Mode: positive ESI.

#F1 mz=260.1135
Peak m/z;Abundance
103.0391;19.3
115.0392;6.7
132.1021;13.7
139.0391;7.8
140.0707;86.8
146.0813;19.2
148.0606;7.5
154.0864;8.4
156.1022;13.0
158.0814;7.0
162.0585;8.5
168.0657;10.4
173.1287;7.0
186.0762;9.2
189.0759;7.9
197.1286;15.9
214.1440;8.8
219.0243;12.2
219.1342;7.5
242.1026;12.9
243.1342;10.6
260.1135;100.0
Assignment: Ion formula C11H18NO6+; adduct and structure open. Class: Carboxylic acids and derivatives. Retention time: 40 s.
Annotated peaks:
260.1135 C11H18NO6+ (precursor)
242.1026 C11H16NO5+ loss of H2O
189.0759 C8H13O5+ loss of C3H5NO
186.0762 C8H12NO4+ loss of C3H6O2
168.0657 C8H10NO3+ loss of C3H8O3
158.0814 C7H12NO3+
156.1022 C8H14NO2+
154.0864 C8H12NO2+
148.0606 C5H10NO4+
146.0813 C6H12NO3+
140.0707 C7H10NO2+
139.0391 C7H7O3+
132.1021 C6H14NO2+
115.0392 C5H7O3+
103.0391 C4H7O3+

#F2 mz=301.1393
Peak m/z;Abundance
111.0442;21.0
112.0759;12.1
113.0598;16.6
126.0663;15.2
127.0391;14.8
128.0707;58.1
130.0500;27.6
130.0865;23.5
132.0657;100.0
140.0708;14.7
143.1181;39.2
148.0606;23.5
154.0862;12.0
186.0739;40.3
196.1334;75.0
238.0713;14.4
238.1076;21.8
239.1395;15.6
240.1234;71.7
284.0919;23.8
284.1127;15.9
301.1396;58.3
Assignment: Ion formula C13H21N2O6+; adduct and structure open. Retention time: 40 s.
Annotated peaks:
301.1396 C13H21N2O6+ (precursor)
284.1127 C13H18NO6+ loss of NH3
240.1234 C12H18NO4+ loss of CH3NO2
239.1395 C12H19N2O3+ loss of CH2O3
238.1076 C12H16NO4+ loss of CH5NO2
238.0713 C11H12NO5+ loss of C2H9NO
196.1334 C11H18NO2+
154.0862 C8H12NO2+
148.0606 C5H10NO4+
143.1181 C7H15N2O+
140.0708 C7H10NO2+
132.0657 C5H10NO3+
130.0865 C6H12NO2+
130.0500 C5H8NO3+
128.0707 C6H10NO2+
127.0391 C6H7O3+
113.0598 C6H9O2+
112.0759 C6H10NO+
111.0442 C6H7O2+

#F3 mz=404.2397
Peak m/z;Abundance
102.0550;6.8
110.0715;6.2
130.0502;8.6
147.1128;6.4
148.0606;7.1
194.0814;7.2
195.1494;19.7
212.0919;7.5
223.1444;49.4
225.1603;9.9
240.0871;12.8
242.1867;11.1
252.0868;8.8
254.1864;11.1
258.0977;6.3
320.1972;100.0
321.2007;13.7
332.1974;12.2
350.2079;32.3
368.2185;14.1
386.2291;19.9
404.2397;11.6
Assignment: Likely formula C18H33N3O7 ([M+H]+, ion C18H34N3O7+). Retention time: 42 s.
Annotated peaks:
404.2397 C18H34N3O7+ (precursor)
386.2291 C18H32N3O6+ loss of H2O
368.2185 C18H30N3O5+ loss of 2 H2O
350.2079 C18H28N3O4+ loss of 3 H2O
332.1974 C18H26N3O3+ loss of H8O4
320.1972 C17H26N3O3+ loss of CH8O4
258.0977 C11H16NO6+
254.1864 C13H24N3O2+
242.1867 C12H24N3O2+
225.1603 C12H21N2O2+
223.1444 C12H19N2O2+
212.0919 C10H14NO4+
195.1494 C11H19N2O+
194.0814 C10H12NO3+
148.0606 C5H10NO4+
147.1128 C6H15N2O2+
130.0502 C5H8NO3+
110.0715 C5H8N3+
102.0550 C4H8NO2+

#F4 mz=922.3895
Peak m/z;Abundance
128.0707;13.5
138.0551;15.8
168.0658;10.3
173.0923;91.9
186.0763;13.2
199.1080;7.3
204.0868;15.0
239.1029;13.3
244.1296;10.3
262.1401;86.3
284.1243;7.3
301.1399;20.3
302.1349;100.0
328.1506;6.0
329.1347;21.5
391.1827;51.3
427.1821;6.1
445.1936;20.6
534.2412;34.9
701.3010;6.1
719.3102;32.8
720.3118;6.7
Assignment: Level 3: C37H59N7O20 | [M+H]+ | (NAG)(anNAM)-AemA or isomer | CC(=O)NC1C(OC2C3COC(O3)C(NC(C)=O)C2OC(C)C(=O)NC(C)C(=O)NC(CCC(=O)NC(CCCC(N)C(=O)O)C(=O)NC(C)C(=O)O)C(=O)O)OC(CO)C(O)C1O. Class: Organic acids and derivatives > Carboxylic acids and derivatives. Retention time: 64 s.
Annotated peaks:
719.3102 C29H47N6O15+
328.1506 C14H22N3O6+
302.1349 C12H20N3O6+
284.1243 C12H18N3O5+
262.1401 C10H20N3O5+
244.1296 C10H18N3O4+
239.1029 C11H15N2O4+
204.0868 C8H14NO5+
199.1080 C9H15N2O3+
186.0763 C8H12NO4+
173.0923 C7H13N2O3+
168.0658 C8H10NO3+
138.0551 C7H8NO2+
128.0707 C6H10NO2+

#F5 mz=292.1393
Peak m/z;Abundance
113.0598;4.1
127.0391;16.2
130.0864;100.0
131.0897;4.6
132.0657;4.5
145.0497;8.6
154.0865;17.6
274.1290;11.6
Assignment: Likely formula C12H21NO7 ([M+H]+, ion C12H22NO7+). Retention time: 70 s.
Annotated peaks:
274.1290 C12H20NO6+ loss of H2O
154.0865 C8H12NO2+
145.0497 C6H9O4+
132.0657 C5H10NO3+
130.0864 C6H12NO2+
127.0391 C6H7O3+
113.0598 C6H9O2+

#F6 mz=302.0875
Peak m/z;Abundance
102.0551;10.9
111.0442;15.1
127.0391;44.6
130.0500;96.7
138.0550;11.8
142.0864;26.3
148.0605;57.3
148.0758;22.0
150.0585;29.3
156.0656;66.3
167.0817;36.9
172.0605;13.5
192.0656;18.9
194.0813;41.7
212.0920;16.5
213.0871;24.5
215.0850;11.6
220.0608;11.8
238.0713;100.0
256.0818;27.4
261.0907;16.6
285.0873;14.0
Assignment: Likely formula C12H15NO8 ([M+H]+, ion C12H16NO8+). Class: Carboxylic acids and derivatives. Retention time: 74 s.
Annotated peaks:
256.0818 C11H14NO6+ loss of CH2O2
238.0713 C11H12NO5+ loss of CH2O2 + H2O
220.0608 C11H10NO4+ loss of CH6O4
212.0920 C10H14NO4+ loss of C2H2O4
194.0813 C10H12NO3+
192.0656 C10H10NO3+
172.0605 C7H10NO4+
156.0656 C7H10NO3+
148.0758 C9H10NO+
148.0605 C5H10NO4+
142.0864 C7H12NO2+
138.0550 C7H8NO2+
130.0500 C5H8NO3+
127.0391 C6H7O3+
111.0442 C6H7O2+
102.0551 C4H8NO2+

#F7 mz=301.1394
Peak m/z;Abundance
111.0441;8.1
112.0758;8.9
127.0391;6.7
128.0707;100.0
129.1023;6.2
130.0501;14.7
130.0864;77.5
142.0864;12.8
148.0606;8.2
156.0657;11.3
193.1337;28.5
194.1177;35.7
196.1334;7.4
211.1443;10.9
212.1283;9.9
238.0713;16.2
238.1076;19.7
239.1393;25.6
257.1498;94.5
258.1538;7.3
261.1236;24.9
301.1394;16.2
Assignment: Ion formula C13H21N2O6+; adduct and structure open. Class: Carboxylic acids and derivatives. Retention time: 84 s.
Annotated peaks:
301.1394 C13H21N2O6+ (precursor)
257.1498 C12H21N2O4+ loss of CO2
239.1393 C12H19N2O3+ loss of CH2O3
238.1076 C12H16NO4+ loss of CH5NO2
238.0713 C11H12NO5+ loss of C2H9NO
212.1283 C11H18NO3+ loss of C2H3NO3
211.1443 C11H19N2O2+ loss of C2H2O4
196.1334 C11H18NO2+
194.1177 C11H16NO2+
193.1337 C11H17N2O+
156.0657 C7H10NO3+
148.0606 C5H10NO4+
142.0864 C7H12NO2+
130.0864 C6H12NO2+
130.0501 C5H8NO3+
129.1023 C6H13N2O+
128.0707 C6H10NO2+
127.0391 C6H7O3+
112.0758 C6H10NO+
111.0441 C6H7O2+

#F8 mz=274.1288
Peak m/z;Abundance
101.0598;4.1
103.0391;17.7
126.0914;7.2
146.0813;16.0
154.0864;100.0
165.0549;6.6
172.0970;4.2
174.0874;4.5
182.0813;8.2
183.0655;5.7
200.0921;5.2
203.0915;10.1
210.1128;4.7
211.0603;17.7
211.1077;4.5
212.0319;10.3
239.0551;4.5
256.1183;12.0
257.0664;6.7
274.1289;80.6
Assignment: Best ion formula, uncertain: C12H20NO6+. Retention time: 92 s.
Annotated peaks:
274.1289 C12H20NO6+ (precursor)
256.1183 C12H18NO5+ loss of H2O
211.0603 C10H11O5+ loss of C2H9NO
210.1128 C11H16NO3+ loss of CH2O2 + H2O
203.0915 C9H15O5+ loss of C3H5NO
200.0921 C9H14NO4+ loss of C3H6O2
183.0655 C9H11O4+ loss of C3H9NO2
182.0813 C9H12NO3+ loss of C3H8O3
172.0970 C8H14NO3+
165.0549 C9H9O3+
154.0864 C8H12NO2+
146.0813 C6H12NO3+
126.0914 C7H12NO+
103.0391 C4H7O3+
101.0598 C5H9O2+

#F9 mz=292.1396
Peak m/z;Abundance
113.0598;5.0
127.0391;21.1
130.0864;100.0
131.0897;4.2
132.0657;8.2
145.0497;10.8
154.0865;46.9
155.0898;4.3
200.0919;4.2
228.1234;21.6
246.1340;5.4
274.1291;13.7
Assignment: Likely formula C12H21NO7 ([M+H]+, ion C12H22NO7+). Retention time: 97 s.
Annotated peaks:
274.1291 C12H20NO6+ loss of H2O
246.1340 C11H20NO5+ loss of CH2O2
228.1234 C11H18NO4+ loss of CH2O2 + H2O
200.0919 C9H14NO4+ loss of C3H8O3
154.0865 C8H12NO2+
145.0497 C6H9O4+
132.0657 C5H10NO3+
130.0864 C6H12NO2+
127.0391 C6H7O3+
113.0598 C6H9O2+

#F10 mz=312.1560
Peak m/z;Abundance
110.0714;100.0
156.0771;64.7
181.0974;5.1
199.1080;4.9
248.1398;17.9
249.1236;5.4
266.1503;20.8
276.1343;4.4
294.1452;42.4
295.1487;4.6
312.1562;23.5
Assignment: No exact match. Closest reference: 3-hydroxybutyroyl histidine, CC(O)CC(=O)NC(Cc1c[nH]cn1)C(=O)O ([M+H]+ 242.1135), shifted by +70.0419 (+C4H6O). Formula C14H21N3O5, [M+H]+. The link is tentative. Retention time: 99 s.
Annotated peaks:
312.1562 C14H22N3O5+ (precursor)
294.1452 C14H20N3O4+ loss of H2O
276.1343 C14H18N3O3+ loss of 2 H2O
266.1503 C13H20N3O3+ loss of CH2O2
248.1398 C13H18N3O2+ loss of CH2O2 + H2O
181.0974 C9H13N2O2+
156.0771 C6H10N3O2+
110.0714 C5H8N3+

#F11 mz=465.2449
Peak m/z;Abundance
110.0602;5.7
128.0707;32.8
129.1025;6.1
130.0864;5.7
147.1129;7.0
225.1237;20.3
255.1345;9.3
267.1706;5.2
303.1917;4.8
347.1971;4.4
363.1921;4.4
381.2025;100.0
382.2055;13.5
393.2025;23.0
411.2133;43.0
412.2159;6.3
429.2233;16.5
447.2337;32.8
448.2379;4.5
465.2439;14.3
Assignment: Ion C20H37N2O10+; neutral C20H36N2O10, RDBE 4; structure open. Retention time: 101 s.
Annotated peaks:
465.2439 C20H37N2O10+ (precursor)
447.2337 C20H35N2O9+ loss of H2O
429.2233 C20H33N2O8+ loss of 2 H2O
411.2133 C20H31N2O7+ loss of 3 H2O
393.2025 C20H29N2O6+ loss of H8O4
381.2025 C19H29N2O6+ loss of CH8O4
363.1921 C19H27N2O5+
347.1971 C19H27N2O4+
303.1917 C14H27N2O5+
267.1706 C14H23N2O3+
255.1345 C12H19N2O4+
225.1237 C11H17N2O3+
147.1129 C6H15N2O2+
130.0864 C6H12NO2+
129.1025 C6H13N2O+
128.0707 C6H10NO2+
110.0602 C6H8NO+

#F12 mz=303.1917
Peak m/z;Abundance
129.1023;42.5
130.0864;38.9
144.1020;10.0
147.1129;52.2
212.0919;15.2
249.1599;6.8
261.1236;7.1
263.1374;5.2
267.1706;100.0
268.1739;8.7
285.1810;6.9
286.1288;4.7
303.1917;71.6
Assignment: Likely formula C14H26N2O5 ([M+H]+, ion C14H27N2O5+). Class: Carboxylic acids and derivatives. Retention time: 101 s.
Annotated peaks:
303.1917 C14H27N2O5+ (precursor)
285.1810 C14H25N2O4+ loss of H2O
267.1706 C14H23N2O3+ loss of 2 H2O
249.1599 C14H21N2O2+ loss of 3 H2O
147.1129 C6H15N2O2+
144.1020 C7H14NO2+
130.0864 C6H12NO2+
129.1023 C6H13N2O+

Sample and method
Species: Novosphingobium sp. CF614
MS platform: Q Exactive
Medium: R2A
Extract: methanol-water (1:1)
Strain: Novosphingobium sp. CF614
Method: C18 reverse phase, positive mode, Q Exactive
Material: culture supernatant
Data set: Populus trees 153 microbial isolates
Accession: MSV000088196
